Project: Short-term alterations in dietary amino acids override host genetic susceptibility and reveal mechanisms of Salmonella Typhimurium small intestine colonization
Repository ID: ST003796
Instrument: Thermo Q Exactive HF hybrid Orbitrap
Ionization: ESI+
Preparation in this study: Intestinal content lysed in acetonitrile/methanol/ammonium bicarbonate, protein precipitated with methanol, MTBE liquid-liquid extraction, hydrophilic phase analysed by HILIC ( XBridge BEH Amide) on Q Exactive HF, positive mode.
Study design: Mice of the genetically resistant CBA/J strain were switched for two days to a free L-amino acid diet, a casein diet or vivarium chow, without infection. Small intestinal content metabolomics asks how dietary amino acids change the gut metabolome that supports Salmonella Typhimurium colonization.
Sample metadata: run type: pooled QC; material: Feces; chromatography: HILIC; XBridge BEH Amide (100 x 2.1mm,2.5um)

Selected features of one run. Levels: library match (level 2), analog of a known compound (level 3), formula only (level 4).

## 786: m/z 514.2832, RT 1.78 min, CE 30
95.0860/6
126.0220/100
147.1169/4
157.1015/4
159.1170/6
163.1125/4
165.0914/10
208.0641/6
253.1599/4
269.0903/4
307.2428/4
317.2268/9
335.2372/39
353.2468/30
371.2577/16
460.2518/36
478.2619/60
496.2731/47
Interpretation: The ion is C26H44NO7S+. Likely class: Steroids and steroid derivatives. Estimated probability 0.99.
Annotated peaks: 95.0860 = C7H11+ | 126.0220 = C2H8NO3S+ | 147.1169 = C11H15+ | 157.1015 = C12H13+ | 159.1170 = C12H15+ | 163.1125 = C11H15O+ | 165.0914 = C10H13O2+ | 208.0641 = C7H14NO4S+ | 307.2428 = C23H31+ | 317.2268 = C24H29+ | 335.2372 = C24H31O+ | 353.2468 = C24H33O2+ | 371.2577 = C24H35O3+ | 460.2518 = C26H38NO4S+ (loss of 3 H2O) | 478.2619 = C26H40NO5S+ (loss of 2 H2O) | 496.2731 = C26H42NO6S+ (loss of H2O)

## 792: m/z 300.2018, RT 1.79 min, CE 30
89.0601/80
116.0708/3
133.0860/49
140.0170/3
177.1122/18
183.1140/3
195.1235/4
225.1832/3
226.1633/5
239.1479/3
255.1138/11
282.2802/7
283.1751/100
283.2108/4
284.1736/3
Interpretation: Hexaethylene glycol, OCCOCCOCCOCCOCCOCCO; C12H26O7, [M+NH4]+. No standard was run. Estimated probability 0.92.
Annotated peaks: 89.0601 = C4H9O2+ (piece *CCOCCO) | 133.0860 = C6H13O3+ (piece *CCOCCOCCO) | 195.1235 = C8H19O5+ (piece *OCCOCCOCCOCCO) | 283.1751 = C12H27O7+ (loss of NH3)
Candidates for C12H26O7 [M+NH4]+, with the chance of each: 0.92 Hexaethylene glycol, OCCOCCOCCOCCOCCOCCO | 0.08 something else

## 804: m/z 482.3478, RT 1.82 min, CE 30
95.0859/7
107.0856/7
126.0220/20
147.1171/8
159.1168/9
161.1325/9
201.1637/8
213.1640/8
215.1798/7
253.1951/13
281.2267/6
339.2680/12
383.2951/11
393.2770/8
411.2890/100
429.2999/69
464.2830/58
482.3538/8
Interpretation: Ion C27H48NO6+, likely [M+NH4]+ of C27H44O6; structure open. Estimated probability 0.94.
Annotated peaks: 95.0859 = C7H11+ | 107.0856 = C8H11+ | 147.1171 = C11H15+ | 159.1168 = C12H15+ | 161.1325 = C12H17+ | 201.1637 = C15H21+ | 213.1640 = C16H21+ | 215.1798 = C16H23+ | 253.1951 = C19H25+ | 339.2680 = C24H35O+ | 383.2951 = C26H39O2+ (loss of CH9NO4) | 411.2890 = C27H39O3+ (loss of H9NO3) | 429.2999 = C27H41O4+ (loss of 2 H2O + NH3) | 482.3538 = precursor

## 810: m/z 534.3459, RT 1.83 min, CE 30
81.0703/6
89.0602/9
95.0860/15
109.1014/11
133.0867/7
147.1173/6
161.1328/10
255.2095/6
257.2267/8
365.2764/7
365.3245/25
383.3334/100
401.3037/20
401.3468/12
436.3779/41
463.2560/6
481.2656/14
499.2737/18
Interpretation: The ion is C27H52NO7S+. Likely class: Steroids and steroid derivatives. Estimated probability 0.97.
Annotated peaks: 81.0703 = C6H9+ | 95.0860 = C7H11+ | 109.1014 = C8H13+ | 147.1173 = C11H15+ | 161.1328 = C12H17+ | 257.2267 = C19H29+ | 365.3245 = C24H45S+ | 383.3334 = C24H47OS+ | 436.3779 = C27H50NO3+ (loss of H2O4S)

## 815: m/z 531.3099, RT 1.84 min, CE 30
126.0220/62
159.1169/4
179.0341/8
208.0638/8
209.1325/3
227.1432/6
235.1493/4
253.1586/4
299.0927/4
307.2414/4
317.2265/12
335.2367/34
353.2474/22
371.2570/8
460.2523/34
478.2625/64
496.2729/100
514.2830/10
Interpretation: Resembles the [M+NH4]+ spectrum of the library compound (CC(CCC(=O)O)C1CCC2C3C(O)CC4CC(NCCS(=O)(=O)O)CCC4(C)C3CCC12C, m/z 517.3306); the precursor differs by +O -H2. That gives C26H43NO7S ([M+NH4]+). The link is tentative.
Annotated peaks: 126.0220 = C2H8NO3S+ | 159.1169 = C12H15+ | 227.1432 = C16H19O+ | 460.2523 = C26H38NO4S+ (loss of H9NO3) | 478.2625 = C26H40NO5S+ (loss of 2 H2O + NH3) | 496.2729 = C26H42NO6S+ (loss of H2O + NH3) | 514.2830 = C26H44NO7S+ (loss of NH3)

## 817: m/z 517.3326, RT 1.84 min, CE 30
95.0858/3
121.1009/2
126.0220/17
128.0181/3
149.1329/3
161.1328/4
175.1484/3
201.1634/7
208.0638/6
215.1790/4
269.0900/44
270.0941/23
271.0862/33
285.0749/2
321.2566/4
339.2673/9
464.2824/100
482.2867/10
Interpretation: [M+NH4]+ of C26H45NO6S. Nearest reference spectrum Taurochenodeoxycholic acid, CC(CCC(O)=NCCS(=O)(=O)O)C1CCC2C3C(O)CC4CC(O)CCC4(C)C3CCC12C; the fit is partial, so an isomer is as likely. Alternative with the same formula: CSCCC(NC(CO)C1(O)CCC2C3CCC4CC(O)CCC4(C)C3C(O)CC21C)C(=O)O.
Annotated peaks: 95.0858 = C7H11+ | 121.1009 = C9H13+ | 126.0220 = C2H8NO3S+ | 149.1329 = C11H17+ | 161.1328 = C12H17+ | 175.1484 = C13H19+ | 201.1634 = C15H21+ | 208.0638 = C7H14NO4S+ | 215.1790 = C16H23+ | 321.2566 = C16H37N2O2S+ | 464.2824 = C26H42NO4S+ (loss of 2 H2O + NH3)

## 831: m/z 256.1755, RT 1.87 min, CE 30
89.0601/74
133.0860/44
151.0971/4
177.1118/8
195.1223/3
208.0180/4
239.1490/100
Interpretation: pentaethylene glycol, OCCOCCOCCOCCOCCO; C10H22O6, [M+NH4]+. No standard was run. Estimated probability 0.91.
Annotated peaks: 89.0601 = C4H9O2+ (piece *CCOCCO) | 133.0860 = C6H13O3+ (piece *CCOCCOCCO) | 151.0971 = C6H15O4+ (piece *OCCOCCOCCO) | 177.1118 = C8H17O4+ (piece *CCOCCOCCOCCO) | 239.1490 = C10H23O6+ (loss of NH3)
Candidates for C10H22O6 [M+NH4]+, with the chance of each: 0.91 pentaethylene glycol, OCCOCCOCCOCCOCCO | 0.09 something else

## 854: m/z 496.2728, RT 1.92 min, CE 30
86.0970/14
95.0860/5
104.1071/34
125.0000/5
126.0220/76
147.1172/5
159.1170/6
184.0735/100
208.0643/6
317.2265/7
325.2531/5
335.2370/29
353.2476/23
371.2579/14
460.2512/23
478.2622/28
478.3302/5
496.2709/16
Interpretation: [M+H]+ of C26H41NO6S; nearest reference C1(O)CC2C(C=CC3CC(=O)CCC32C)C2CCC(C(C)CCC(=O)NCCS(=O)(=O)O)C12C, or a close isomer.
Annotated peaks: 86.0970 = C5H12N+ | 95.0860 = C7H11+ | 126.0220 = C2H8NO3S+ | 147.1172 = C11H15+ | 159.1170 = C12H15+ | 184.0735 = C9H12O4+• | 208.0643 = C7H14NO4S+ | 317.2265 = C24H29+ | 335.2370 = C24H31O+ | 353.2476 = C24H33O2+ | 460.2512 = C26H38NO4S+ (loss of 2 H2O) | 478.2622 = C26H40NO5S+ (loss of H2O) | 496.2709 = precursor
